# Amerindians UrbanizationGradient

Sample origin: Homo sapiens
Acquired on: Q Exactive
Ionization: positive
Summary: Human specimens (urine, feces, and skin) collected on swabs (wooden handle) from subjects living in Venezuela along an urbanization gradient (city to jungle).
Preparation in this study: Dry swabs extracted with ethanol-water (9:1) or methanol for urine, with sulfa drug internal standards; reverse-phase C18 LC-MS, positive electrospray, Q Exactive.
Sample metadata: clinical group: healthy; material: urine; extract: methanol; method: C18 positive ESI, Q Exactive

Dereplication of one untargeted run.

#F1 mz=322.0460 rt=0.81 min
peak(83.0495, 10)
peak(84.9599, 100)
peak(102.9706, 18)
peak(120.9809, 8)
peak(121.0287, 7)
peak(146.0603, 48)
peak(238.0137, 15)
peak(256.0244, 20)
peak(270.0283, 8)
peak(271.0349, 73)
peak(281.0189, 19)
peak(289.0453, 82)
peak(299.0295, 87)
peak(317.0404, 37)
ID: Not annotated.

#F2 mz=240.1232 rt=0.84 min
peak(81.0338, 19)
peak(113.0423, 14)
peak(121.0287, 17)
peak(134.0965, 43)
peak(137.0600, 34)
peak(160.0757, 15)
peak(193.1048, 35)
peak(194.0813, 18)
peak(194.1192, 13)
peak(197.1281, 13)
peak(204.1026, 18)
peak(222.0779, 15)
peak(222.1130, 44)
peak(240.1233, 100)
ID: Fragments: 222.1130 C12H16NO3+, 204.1026 C12H14NO2+, 194.0813 C10H12NO3+, 137.0600 C8H9O2+, 134.0965 C9H12N+, 81.0338 C5H5O+. Ion formula C12H18NO4+; adduct and structure open. (p = 0.96)

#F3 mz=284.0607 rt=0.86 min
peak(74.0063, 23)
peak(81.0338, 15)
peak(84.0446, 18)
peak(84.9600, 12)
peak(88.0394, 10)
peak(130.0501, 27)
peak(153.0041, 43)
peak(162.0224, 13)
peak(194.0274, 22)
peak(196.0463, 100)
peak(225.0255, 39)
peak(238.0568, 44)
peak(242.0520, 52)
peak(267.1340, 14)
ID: Assigned ions: 242.0520 C7H16NO4S2+, 196.0463 C6H14NO2S2+. C9H18NO5S2+; most likely C9H17NO5S2 as [M+H]+. No structure assigned. Likely class: Carboxylic acids and derivatives. (p = 0.97).
Possible structures for C9H17NO5S2 [M+H]+ (probability): CC(=O)NC(CSCCCS(C)(=O)=O)C(=O)O (in silico), p=0.13 | 2-acetamido-3-(2-ethylsulfonylethylsulfanyl)propanoic acid, CCS(=O)(=O)CCSCC(NC(C)=O)C(=O)O, p=0.06 | not listed, p=0.81

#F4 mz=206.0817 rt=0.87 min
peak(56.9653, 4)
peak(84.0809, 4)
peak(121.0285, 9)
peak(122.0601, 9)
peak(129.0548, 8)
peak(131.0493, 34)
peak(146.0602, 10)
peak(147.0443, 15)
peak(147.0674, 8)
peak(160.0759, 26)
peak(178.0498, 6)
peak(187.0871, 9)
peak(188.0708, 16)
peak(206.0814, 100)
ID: C11H12NO3+; most likely C11H11NO3 as [M+H]+. No structure assigned. (p = 0.80)

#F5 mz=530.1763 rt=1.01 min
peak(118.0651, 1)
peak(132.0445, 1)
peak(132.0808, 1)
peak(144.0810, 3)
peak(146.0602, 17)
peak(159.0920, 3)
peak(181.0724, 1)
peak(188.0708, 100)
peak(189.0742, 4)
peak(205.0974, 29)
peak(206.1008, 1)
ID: Not annotated.

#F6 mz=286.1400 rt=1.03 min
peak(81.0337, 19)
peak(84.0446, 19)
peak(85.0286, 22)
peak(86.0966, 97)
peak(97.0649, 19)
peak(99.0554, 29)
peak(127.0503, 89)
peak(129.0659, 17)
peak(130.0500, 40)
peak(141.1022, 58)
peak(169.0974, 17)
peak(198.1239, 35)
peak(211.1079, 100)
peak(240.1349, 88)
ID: Assigned ions: 211.1079 C10H15N2O3+, 127.0503 C5H7N2O2+, 86.0966 C5H12N+. C12H20N3O5+; most likely C12H19N3O5 as [M+H]+. No structure assigned. (p = 0.73)

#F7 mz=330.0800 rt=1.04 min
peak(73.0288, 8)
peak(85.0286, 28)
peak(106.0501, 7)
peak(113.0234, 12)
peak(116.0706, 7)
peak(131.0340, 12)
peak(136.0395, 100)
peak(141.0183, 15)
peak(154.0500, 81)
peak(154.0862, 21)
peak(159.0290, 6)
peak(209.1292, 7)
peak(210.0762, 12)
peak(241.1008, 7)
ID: C13H16NO9+; most likely C13H15NO9 as [M+H]+. No structure assigned. Likely class: Organooxygen compounds. (p = 0.94)

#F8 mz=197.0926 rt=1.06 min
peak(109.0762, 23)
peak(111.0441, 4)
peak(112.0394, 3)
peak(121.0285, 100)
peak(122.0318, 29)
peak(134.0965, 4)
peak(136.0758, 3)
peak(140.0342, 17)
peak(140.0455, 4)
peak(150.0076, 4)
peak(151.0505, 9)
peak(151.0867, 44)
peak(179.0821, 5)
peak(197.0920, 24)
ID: Fragment formulas: 151.0867 C8H11N2O+, 140.0342 C6H6NO3+, 121.0285 C7H5O2+, 109.0762 C6H9N2+. Ion formula C9H13N2O3+; adduct and structure open. (p = 0.99)

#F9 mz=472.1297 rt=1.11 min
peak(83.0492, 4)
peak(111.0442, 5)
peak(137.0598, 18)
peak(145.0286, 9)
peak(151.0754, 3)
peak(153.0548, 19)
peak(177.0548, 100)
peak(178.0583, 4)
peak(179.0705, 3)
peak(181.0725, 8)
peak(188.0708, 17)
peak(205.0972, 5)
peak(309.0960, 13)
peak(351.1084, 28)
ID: No confident match or formula.

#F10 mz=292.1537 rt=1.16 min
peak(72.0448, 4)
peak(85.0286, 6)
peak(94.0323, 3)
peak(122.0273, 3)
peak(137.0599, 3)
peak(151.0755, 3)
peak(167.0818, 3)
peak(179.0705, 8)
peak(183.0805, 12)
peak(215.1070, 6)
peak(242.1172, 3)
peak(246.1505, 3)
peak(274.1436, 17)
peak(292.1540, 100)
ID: C16H22NO4+; most likely C16H21NO4 as [M+H]+. No structure assigned. (p = 0.82)

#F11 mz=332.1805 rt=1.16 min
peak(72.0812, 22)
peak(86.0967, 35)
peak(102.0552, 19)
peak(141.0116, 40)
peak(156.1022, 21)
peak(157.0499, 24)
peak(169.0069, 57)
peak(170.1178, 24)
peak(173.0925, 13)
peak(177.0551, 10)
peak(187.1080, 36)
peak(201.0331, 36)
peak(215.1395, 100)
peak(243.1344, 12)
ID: Fragments: 215.1395 C10H19N2O3+, 187.1080 C8H15N2O3+, 86.0967 C5H12N+. C14H26N3O6+; most likely C14H25N3O6 as [M+H]+. No structure assigned. (p = 0.91)

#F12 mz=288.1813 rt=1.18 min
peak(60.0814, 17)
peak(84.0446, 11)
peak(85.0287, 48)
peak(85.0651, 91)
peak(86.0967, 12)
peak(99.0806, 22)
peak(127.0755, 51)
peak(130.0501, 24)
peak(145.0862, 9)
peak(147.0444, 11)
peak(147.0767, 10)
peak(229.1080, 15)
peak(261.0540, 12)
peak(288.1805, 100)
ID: Assigned ions: 127.0755 C7H11O2+, 85.0651 C5H9O+, 85.0287 C4H5O2+. CAR 7:1;O, C14H25NO5, [M+H]+; acylcarnitine by its class-specific fragments.

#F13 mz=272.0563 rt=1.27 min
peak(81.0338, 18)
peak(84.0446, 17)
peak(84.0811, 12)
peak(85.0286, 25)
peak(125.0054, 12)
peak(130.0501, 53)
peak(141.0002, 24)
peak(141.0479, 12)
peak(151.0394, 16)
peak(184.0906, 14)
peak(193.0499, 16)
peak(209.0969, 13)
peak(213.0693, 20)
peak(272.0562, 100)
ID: C9H15NNaO5S+; most likely C9H15NO5S as [M+Na]+. No structure assigned. This ion alone may not settle the call. (p = 0.91)

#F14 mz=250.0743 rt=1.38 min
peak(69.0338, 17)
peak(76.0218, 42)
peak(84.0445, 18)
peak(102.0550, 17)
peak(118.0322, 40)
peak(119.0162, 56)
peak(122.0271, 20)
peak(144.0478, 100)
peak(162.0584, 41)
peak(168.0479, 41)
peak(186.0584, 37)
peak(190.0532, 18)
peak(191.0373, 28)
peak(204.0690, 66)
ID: Fragments: 204.0690 C8H14NO3S+, 144.0478 C6H10NOS+. C9H16NO5S+; most likely C9H15NO5S as [M+H]+. No structure assigned. Likely class: Carboxylic acids and derivatives. (p = 0.97).
Possible structures for C9H15NO5S [M+H]+ (probability): CC(=O)NC(CSCC(C)C(=O)O)C(=O)O, p=0.35 | 3-[(2R)-2-acetamido-2-carboxyethyl]sulfanylbutanoic acid, CC(=O)NC(CSC(C)CC(=O)O)C(=O)O, p=0.26 | not listed, p=0.39

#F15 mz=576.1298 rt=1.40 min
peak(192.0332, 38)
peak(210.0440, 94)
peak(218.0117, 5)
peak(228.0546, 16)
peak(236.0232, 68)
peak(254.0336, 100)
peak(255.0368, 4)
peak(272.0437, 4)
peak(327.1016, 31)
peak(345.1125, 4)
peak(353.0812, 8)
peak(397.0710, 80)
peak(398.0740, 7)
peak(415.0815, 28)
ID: No confident match or formula.

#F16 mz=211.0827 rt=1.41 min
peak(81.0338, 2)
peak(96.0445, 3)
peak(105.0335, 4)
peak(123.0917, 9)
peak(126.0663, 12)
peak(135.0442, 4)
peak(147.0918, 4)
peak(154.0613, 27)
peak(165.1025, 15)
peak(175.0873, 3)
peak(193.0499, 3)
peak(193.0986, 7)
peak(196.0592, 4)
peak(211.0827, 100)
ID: Main product ions: 154.0613 C6H8N3O2+, 126.0663 C5H8N3O+, 123.0917 C7H11N2+, 96.0445 C5H6NO+, 81.0338 C5H5O+. C8H11N4O3+; most likely C8H10N4O3 as [M+H]+. No structure assigned. (p = 0.99).
Possible structures for C8H10N4O3 [M+H]+ (probability): 1,3,7-trimethyluric acid, Cn1c(=O)c2c(nc(O)n2C)n(C)c1=O, p=0.10 | 1,7,9-trimethyl-3H-purine-2,6,8-trione, Cn1c(=O)[nH]c2c(c1=O)n(C)c(=O)n2C, p=0.06 | 1,3,9-trimethyluric acid, Cn1c(=O)c2[nH]c(=O)n(C)c2n(C)c1=O, p=0.05 | not listed, p=0.79

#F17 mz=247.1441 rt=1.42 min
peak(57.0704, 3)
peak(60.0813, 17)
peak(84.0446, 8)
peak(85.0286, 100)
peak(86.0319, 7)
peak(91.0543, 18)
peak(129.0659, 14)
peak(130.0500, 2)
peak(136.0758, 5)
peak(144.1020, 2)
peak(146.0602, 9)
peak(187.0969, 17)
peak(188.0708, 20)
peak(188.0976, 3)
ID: Ion formula C14H19N2O2+; adduct and structure open. (p = 1.00)

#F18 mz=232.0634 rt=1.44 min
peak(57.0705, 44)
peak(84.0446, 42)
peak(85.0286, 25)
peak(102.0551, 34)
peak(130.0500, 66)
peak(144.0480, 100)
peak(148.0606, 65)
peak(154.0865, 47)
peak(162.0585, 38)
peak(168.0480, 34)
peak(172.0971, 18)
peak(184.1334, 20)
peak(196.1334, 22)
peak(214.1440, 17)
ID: Main product ions: 154.0865 C8H12NO2+, 148.0606 C5H10NO4+, 144.0480 C6H10NOS+, 130.0500 C5H8NO3+, 84.0446 C4H6NO+, 57.0705 C4H9+. Ion formula C9H14NO4S+; adduct and structure open. Likely class: Carboxylic acids and derivatives. (p = 0.99)

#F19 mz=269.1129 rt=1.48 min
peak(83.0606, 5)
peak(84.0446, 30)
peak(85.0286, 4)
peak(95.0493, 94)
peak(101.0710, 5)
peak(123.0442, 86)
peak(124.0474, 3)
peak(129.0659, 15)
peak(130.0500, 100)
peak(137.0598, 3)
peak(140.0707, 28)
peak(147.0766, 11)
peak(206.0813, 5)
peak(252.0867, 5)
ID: Peaks explained: 140.0707 C7H10NO2+, 130.0500 C5H8NO3+, 129.0659 C5H9N2O2+, 123.0442 C7H7O2+, 95.0493 C6H7O+, 84.0446 C4H6NO+. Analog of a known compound (CC=CC=CC(=O)NC(CCC(N)=O)C(=O)O); mass difference +27.9949, +CO. Ion C12H17N2O5+, neutral C12H16N2O5. The formula is firmer than the structure.

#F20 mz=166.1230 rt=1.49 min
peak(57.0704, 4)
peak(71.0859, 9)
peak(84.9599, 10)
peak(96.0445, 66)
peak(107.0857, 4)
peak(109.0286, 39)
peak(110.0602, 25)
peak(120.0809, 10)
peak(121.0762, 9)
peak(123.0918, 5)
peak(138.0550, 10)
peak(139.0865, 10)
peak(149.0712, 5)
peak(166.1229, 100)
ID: Ion formula C10H16NO+; adduct and structure open. (p = 0.94)
